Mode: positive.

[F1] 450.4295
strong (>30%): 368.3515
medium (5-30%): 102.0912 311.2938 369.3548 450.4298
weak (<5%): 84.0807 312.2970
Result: Ion formula C29H56NO2+; adduct and structure open. Confidence 0.97. Elutes at 8.7 min.
Peak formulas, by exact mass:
- m/z 450.4298 C29H56NO2+ precursor
- m/z 368.3515 C23H46NO2+ loss of C6H10
- m/z 311.2938 C20H39O2+ loss of C9H17N
- m/z 102.0912 C5H12NO+
- m/z 84.0807 C5H10N+

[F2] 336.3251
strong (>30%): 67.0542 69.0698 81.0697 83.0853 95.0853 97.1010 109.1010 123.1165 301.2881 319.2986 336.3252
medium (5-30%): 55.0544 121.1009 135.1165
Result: Likely formula C22H41NO ([M+H]+, ion C22H42NO+). Confidence 0.93. Elutes at 8.8 min.
Peak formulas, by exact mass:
- m/z 336.3252 C22H42NO+ precursor
- m/z 319.2986 C22H39O+ loss of NH3
- m/z 301.2881 C22H37+ loss of H2O + NH3
- m/z 135.1165 C10H15+
- m/z 123.1165 C9H15+
- m/z 109.1010 C8H13+
- m/z 97.1010 C7H13+
- m/z 95.0853 C7H11+
- m/z 83.0853 C6H11+
- m/z 81.0697 C6H9+
- m/z 69.0698 C5H9+
- m/z 67.0542 C5H7+
- m/z 55.0544 C4H7+

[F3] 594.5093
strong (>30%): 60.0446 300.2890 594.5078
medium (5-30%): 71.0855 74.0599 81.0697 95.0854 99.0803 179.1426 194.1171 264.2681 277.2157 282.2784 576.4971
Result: Level 4: C36H68NO5+. Elutes at 8.7 min.
Peak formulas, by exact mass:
- m/z 594.5078 C36H68NO5+ precursor
- m/z 576.4971 C36H66NO4+ loss of H2O
- m/z 300.2890 C18H38NO2+
- m/z 282.2784 C18H36NO+
- m/z 277.2157 C18H29O2+
- m/z 264.2681 C18H34N+
- m/z 194.1171 C11H16NO2+
- m/z 179.1426 C12H19O+
- m/z 99.0803 C6H11O+
- m/z 95.0854 C7H11+
- m/z 81.0697 C6H9+
- m/z 74.0599 C3H8NO+
- m/z 71.0855 C5H11+
- m/z 60.0446 C2H6NO+

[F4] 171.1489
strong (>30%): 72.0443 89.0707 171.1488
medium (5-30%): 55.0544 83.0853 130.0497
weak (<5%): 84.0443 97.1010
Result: Likely formula C9H18N2O ([M+H]+, ion C9H19N2O+). Confidence 0.93. Elutes at 8.7 min.
Peak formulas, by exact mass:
- m/z 171.1488 C9H19N2O+ precursor
- m/z 97.1010 C7H13+ loss of C2H6N2O
- m/z 89.0707 C3H9N2O+ loss of C6H10
- m/z 84.0443 C4H6NO+ loss of C5H13N
- m/z 83.0853 C6H11+ loss of C3H8N2O
- m/z 72.0443 C3H6NO+ loss of C6H13N
- m/z 55.0544 C4H7+ loss of C5H12N2O
Structure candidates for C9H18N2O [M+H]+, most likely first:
- 3-Cyclohexyl-1,1-dimethylurea, CN(C)C(=O)NC1CCCCC1 14%
- none of these 86%

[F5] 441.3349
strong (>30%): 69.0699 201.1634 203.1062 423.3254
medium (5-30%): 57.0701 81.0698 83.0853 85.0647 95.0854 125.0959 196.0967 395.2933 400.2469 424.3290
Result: Ion formula C29H45O3+; adduct and structure open. Confidence 1.00. Elutes at 8.7 min.
Peak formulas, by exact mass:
- m/z 423.3254 C29H43O2+ loss of H2O
- m/z 395.2933 C27H39O2+ loss of C2H6O
- m/z 203.1062 C13H15O2+
- m/z 201.1634 C15H21+
- m/z 125.0959 C8H13O+
- m/z 95.0854 C7H11+
- m/z 85.0647 C5H9O+
- m/z 83.0853 C6H11+
- m/z 81.0698 C6H9+
- m/z 69.0699 C5H9+
- m/z 57.0701 C4H9+

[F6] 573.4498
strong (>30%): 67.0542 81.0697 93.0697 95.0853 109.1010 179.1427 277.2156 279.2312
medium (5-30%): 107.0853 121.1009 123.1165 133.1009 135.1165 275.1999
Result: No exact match. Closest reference: 4,5,9,9,13,20,20-heptamethyl-24-oxahexacyclo[17.3.2.0<1,18>.0<4,17>.0<5,14>.0< 8,13>]tetracos-10-yl acetate, CC(=O)OC1CCC2(C)C(CCC3(C)C2CCC2C4C5OCC4(CCC5(C)C)CCC23C)C1(C)C ([M+H]+ 485.3989), shifted by +88.0524 (+C4H8O2). 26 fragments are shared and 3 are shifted. That gives C36H60O5 ([M+H]+). The formula is firmer than the structure. Elutes at 8.8 min.
Peak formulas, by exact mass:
- m/z 279.2312 C18H31O2+
- m/z 277.2156 C18H29O2+
- m/z 275.1999 C18H27O2+
- m/z 135.1165 C10H15+
- m/z 123.1165 C9H15+
- m/z 109.1010 C8H13+
- m/z 107.0853 C8H11+
- m/z 95.0853 C7H11+
- m/z 93.0697 C7H9+
- m/z 81.0697 C6H9+
- m/z 67.0542 C5H7+

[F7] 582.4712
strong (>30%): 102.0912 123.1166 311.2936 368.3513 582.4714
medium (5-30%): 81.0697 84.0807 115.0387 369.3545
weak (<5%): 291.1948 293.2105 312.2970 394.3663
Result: Ion formula C34H64NO6+; adduct and structure open. Confidence 0.93. Elutes at 8.6 min.
Peak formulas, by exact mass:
- m/z 582.4714 C34H64NO6+ precursor
- m/z 394.3663 C25H48NO2+ loss of C9H16O4
- m/z 368.3513 C23H46NO2+
- m/z 311.2936 C20H39O2+
- m/z 293.2105 C18H29O3+
- m/z 291.1948 C18H27O3+
- m/z 123.1166 C9H15+
- m/z 115.0387 C5H7O3+
- m/z 102.0912 C5H12NO+
- m/z 84.0807 C5H10N+
- m/z 81.0697 C6H9+

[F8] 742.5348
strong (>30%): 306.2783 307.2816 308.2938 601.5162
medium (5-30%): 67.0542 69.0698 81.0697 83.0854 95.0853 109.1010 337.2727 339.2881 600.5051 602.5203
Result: Lipid: PE 36:3 (C41H76NO8P, [M+H]+). Elutes at 8.8 min.
Peak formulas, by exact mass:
- m/z 601.5162 C39H69O4+ loss of C2H8NO4P
- m/z 339.2881 C21H39O3+
- m/z 337.2727 C21H37O3+
- m/z 308.2938 C20H38NO+
- m/z 306.2783 C20H36NO+
- m/z 109.1010 C8H13+
- m/z 95.0853 C7H11+
- m/z 83.0854 C6H11+
- m/z 81.0697 C6H9+
- m/z 69.0698 C5H9+
- m/z 67.0542 C5H7+

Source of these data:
Sample origin: Alternaria
Acquired on: Q Exactive
Preparation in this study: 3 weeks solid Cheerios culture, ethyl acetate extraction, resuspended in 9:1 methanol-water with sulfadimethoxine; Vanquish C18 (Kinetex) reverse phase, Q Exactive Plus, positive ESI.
Extract: ethyl acetate
Material: fungal culture extract
Time: 3 weeks
Method: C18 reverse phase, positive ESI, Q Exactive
Study: Chemical and Genetic Fungal Diversity
